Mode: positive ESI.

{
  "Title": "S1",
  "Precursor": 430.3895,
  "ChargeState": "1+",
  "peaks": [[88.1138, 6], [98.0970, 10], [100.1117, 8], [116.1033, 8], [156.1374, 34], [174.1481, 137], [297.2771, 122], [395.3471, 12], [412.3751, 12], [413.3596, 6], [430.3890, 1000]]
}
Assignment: C25H52NO4+; most likely C25H51NO4 as [M+H]+. No structure assigned. Likely class: Fatty Acyls. Confidence 0.98. Observed at 254 s.
Chance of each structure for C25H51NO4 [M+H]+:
  CCCCCCCCCCCCCCCC(=O)OC(C)CN(CC(C)O)CC(C)O (in silico) 17%
  not listed 83%
Fragment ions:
  m/z 98.0970 C6H12N+
  m/z 100.1117 C6H14N+
  m/z 156.1374 C9H18NO+
  m/z 174.1481 C9H20NO2+
  m/z 297.2771 C19H37O2+
  m/z 430.3890 C25H52NO4+ precursor

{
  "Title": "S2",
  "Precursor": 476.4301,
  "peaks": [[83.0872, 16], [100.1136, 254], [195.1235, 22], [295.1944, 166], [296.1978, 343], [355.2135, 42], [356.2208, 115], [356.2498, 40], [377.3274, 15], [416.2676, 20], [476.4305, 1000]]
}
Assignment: Not annotated. Observed at 129 s.

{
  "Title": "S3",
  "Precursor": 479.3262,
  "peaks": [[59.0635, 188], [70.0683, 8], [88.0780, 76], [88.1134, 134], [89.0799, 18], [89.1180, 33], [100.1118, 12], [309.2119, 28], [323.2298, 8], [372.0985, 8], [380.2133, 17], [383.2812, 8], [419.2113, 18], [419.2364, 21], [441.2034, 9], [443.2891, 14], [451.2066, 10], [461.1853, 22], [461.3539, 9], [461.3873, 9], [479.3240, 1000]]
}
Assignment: Unassigned. Observed at 194 s.

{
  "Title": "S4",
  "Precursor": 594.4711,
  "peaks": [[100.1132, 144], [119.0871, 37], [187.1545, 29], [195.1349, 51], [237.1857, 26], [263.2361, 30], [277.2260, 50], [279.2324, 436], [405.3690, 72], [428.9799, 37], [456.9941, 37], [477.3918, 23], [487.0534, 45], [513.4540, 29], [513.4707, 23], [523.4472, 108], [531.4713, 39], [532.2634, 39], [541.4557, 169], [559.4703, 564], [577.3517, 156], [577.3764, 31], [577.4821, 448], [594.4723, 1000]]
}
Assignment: Unassigned. Observed at 230 s.

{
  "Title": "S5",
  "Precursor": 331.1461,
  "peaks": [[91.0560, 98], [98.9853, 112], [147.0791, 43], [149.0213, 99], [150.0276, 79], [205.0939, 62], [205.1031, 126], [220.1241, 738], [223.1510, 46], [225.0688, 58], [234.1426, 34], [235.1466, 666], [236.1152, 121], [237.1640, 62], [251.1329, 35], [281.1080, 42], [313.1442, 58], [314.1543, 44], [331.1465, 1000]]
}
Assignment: No annotation. Observed at 141 s.

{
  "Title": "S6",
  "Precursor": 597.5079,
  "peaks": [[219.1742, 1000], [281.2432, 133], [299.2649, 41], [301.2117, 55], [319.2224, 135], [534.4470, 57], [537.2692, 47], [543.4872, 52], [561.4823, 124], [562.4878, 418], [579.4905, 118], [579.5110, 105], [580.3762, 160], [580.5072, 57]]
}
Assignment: Unassigned. Observed at 184 s.

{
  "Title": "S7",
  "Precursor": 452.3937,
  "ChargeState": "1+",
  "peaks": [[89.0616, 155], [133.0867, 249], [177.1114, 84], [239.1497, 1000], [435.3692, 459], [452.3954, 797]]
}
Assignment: C24H54NO6+; most likely C24H50O6 as [M+NH4]+. No structure assigned. Likely class: Organooxygen compounds. Confidence 0.98. Observed at 151 s.
Chance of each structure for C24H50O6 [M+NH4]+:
  CCCCCCCCCCCCCCOCCOCCOCCOCCOCCO 43%
  CCCCCCCCCCCCC(C)OCCOCCOCCOCCOCCO (in silico) 5%
  not listed 52%
Fragment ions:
  m/z 239.1497 C10H23O6+
  m/z 435.3692 C24H51O6+ loss of NH3
  m/z 452.3954 C24H54NO6+ precursor

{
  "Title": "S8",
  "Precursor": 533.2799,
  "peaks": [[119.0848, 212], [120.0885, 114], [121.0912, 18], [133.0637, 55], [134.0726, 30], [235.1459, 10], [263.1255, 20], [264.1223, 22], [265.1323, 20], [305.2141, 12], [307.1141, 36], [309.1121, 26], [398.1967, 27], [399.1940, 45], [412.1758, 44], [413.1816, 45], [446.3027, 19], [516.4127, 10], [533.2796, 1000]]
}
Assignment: No annotation. Observed at 181 s.

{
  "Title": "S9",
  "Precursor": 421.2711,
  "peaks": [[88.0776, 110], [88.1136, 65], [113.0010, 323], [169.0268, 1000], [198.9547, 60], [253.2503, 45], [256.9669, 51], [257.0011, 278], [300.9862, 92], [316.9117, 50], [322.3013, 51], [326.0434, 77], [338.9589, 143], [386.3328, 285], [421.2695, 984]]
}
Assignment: Unknown. Observed at 198 s.

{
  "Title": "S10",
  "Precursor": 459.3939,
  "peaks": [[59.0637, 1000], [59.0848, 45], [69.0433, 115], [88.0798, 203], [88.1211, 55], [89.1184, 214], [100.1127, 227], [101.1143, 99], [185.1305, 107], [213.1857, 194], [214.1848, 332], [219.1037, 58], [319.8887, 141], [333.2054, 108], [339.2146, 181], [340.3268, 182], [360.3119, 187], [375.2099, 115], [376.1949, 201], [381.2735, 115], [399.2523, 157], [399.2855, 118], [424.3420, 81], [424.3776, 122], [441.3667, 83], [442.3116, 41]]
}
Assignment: No annotation. Observed at 224 s.

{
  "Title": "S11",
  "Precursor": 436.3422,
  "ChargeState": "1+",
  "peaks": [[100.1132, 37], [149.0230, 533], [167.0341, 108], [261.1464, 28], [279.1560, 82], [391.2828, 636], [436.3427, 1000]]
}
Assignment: C26H46NO4+; most likely C26H42O4 as [M+NH4]+. No structure assigned. Likely class: Benzene and substituted derivatives. Confidence 0.94. Observed at 234 s.
Fragment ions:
  m/z 149.0230 C8H5O3+
  m/z 167.0341 C8H7O4+
  m/z 391.2828 C24H39O4+ loss of C2H7N
  m/z 436.3427 C26H46NO4+ precursor

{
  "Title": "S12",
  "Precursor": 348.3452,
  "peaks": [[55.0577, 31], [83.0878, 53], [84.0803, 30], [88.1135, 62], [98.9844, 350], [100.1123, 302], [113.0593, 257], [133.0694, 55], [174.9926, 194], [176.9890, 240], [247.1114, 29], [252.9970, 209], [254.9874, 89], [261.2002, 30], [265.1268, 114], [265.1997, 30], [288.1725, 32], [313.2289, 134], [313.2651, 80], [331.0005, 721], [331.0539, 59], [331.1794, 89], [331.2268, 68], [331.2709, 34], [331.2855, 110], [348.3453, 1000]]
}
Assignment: Unassigned. Observed at 167 s.

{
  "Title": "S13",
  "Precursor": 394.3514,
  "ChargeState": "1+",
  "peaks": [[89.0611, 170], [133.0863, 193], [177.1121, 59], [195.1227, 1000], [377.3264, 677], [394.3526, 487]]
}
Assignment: C21H48NO5+; most likely C21H44O5 as [M+NH4]+. No structure assigned. Likely class: Organooxygen compounds. Confidence 0.95. Observed at 128 s.
Chance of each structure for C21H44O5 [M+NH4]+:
  2-[2-[2-(2-tridecoxyethoxy)ethoxy]ethoxy]ethanol, CCCCCCCCCCCCCOCCOCCOCCOCCO 26%
  2-[2-[2-[2-(11-methyldodecoxy)ethoxy]ethoxy]ethoxy]ethanol, CC(C)CCCCCCCCCCOCCOCCOCCOCCO 3%
  not listed 71%
Fragment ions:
  m/z 195.1227 C8H19O5+
  m/z 377.3264 C21H45O5+ loss of NH3
  m/z 394.3526 C21H48NO5+ precursor

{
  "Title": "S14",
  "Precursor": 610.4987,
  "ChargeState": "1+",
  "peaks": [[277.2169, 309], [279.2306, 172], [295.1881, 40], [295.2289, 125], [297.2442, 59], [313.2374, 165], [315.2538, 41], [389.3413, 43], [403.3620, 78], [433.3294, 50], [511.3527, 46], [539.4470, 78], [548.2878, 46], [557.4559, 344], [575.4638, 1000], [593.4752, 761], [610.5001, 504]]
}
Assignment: C36H68NO6+; most likely C36H64O6 as [M+NH4]+. No structure assigned. Confidence 0.96. Observed at 127 s.
Fragment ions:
  m/z 277.2169 C18H29O2+
  m/z 279.2306 C18H31O2+
  m/z 297.2442 C18H33O3+
  m/z 313.2374 C18H33O4+
  m/z 315.2538 C18H35O4+
  m/z 389.3413 C26H45O2+
  m/z 539.4470 C36H59O3+ loss of H9NO3
  m/z 557.4559 C36H61O4+ loss of 2 H2O + NH3
  m/z 575.4638 C36H63O5+ loss of H2O + NH3
  m/z 593.4752 C36H65O6+ loss of NH3
  m/z 610.5001 C36H68NO6+ precursor

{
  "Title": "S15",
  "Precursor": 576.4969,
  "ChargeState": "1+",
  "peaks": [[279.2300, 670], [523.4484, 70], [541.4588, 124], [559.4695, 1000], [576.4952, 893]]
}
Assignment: C36H66NO4+; most likely C36H62O4 as [M+NH4]+. No structure assigned. Likely class: Fatty Acyls. Confidence 0.98. Observed at 238 s.
Fragment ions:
  m/z 279.2300 C18H31O2+
  m/z 523.4484 C36H59O2+ loss of 2 H2O + NH3
  m/z 541.4588 C36H61O3+ loss of H2O + NH3
  m/z 559.4695 C36H63O4+ loss of NH3
  m/z 576.4952 C36H66NO4+ precursor

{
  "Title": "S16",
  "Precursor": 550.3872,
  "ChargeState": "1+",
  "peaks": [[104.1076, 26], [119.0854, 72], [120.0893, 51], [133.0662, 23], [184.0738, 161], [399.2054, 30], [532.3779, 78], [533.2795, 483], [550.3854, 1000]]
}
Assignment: Level 3: LPC 20:1 | C28H56NO7P | [M+H]+. Observed at 154 s.
Fragment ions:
  m/z 104.1076 C5H14NO+
  m/z 119.0854 C9H11+
  m/z 184.0738 C5H15NO4P+
  m/z 532.3779 C28H55NO6P+ loss of H2O
  m/z 550.3854 C28H57NO7P+ precursor

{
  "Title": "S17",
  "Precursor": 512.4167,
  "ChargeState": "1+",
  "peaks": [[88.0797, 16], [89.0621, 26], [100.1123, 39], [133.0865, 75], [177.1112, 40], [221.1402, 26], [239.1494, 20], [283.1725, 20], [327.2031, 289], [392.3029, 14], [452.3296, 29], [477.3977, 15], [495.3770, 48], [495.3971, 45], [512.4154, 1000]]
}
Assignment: C26H58NO8+; most likely C26H54O8 as [M+NH4]+. No structure assigned. Likely class: Organooxygen compounds. Confidence 0.94. Observed at 201 s.
Chance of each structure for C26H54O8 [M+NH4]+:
  Dodecylheptaglycol, CCCCCCCCCCCCOCCOCCOCCOCCOCCOCCOCCO 14%
  CCCCCCCCCCC(C)OCCOCCOCCOCCOCCOCCOCCO (in silico) 7%
  CCCCCCCC(CCCC)OCCOCCOCCOCCOCCOCCOCCO 6%
  not listed 73%
Fragment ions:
  m/z 133.0865 C6H13O3+
  m/z 177.1112 C8H17O4+
  m/z 239.1494 C10H23O6+
  m/z 327.2031 C14H31O8+
  m/z 512.4154 C26H58NO8+ precursor

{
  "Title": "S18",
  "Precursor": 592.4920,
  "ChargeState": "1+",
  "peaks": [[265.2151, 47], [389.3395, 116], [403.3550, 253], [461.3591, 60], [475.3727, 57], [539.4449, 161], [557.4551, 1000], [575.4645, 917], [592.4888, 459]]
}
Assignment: C36H66NO5+; most likely C36H62O5 as [M+NH4]+. No structure assigned. Confidence 0.91. Observed at 159 s.
Fragment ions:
  m/z 265.2151 C17H29O2+
  m/z 389.3395 C26H45O2+
  m/z 403.3550 C27H47O2+
  m/z 539.4449 C36H59O3+ loss of 2 H2O + NH3
  m/z 557.4551 C36H61O4+ loss of H2O + NH3
  m/z 575.4645 C36H63O5+ loss of NH3
  m/z 592.4888 C36H66NO5+ precursor

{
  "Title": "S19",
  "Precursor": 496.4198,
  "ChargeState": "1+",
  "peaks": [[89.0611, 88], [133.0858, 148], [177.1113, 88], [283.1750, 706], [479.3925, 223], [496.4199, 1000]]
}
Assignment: C26H58NO7+; most likely C26H54O7 as [M+NH4]+. No structure assigned. Likely class: Organooxygen compounds. Confidence 0.99. Observed at 144 s.
Chance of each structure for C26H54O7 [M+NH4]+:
  3,6,9,12,15,18-Hexaoxadotriacontan-1-ol, CCCCCCCCCCCCCCOCCOCCOCCOCCOCCOCCO 30%
  CCCCCCCCCCCCC(C)OCCOCCOCCOCCOCCOCCO (in silico) 7%
  not listed 63%
Fragment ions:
  m/z 283.1750 C12H27O7+
  m/z 479.3925 C26H55O7+ loss of NH3
  m/z 496.4199 C26H58NO7+ precursor

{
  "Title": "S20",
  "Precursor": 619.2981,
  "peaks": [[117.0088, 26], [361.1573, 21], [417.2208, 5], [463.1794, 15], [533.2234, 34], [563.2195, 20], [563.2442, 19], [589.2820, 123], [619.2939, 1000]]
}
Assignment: No annotation. Observed at 255 s.

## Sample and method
Sample origin: Homo sapiens
Clinical group: scleroderma, low risk of PAH
Treatment: rest
Material: plasma
Method: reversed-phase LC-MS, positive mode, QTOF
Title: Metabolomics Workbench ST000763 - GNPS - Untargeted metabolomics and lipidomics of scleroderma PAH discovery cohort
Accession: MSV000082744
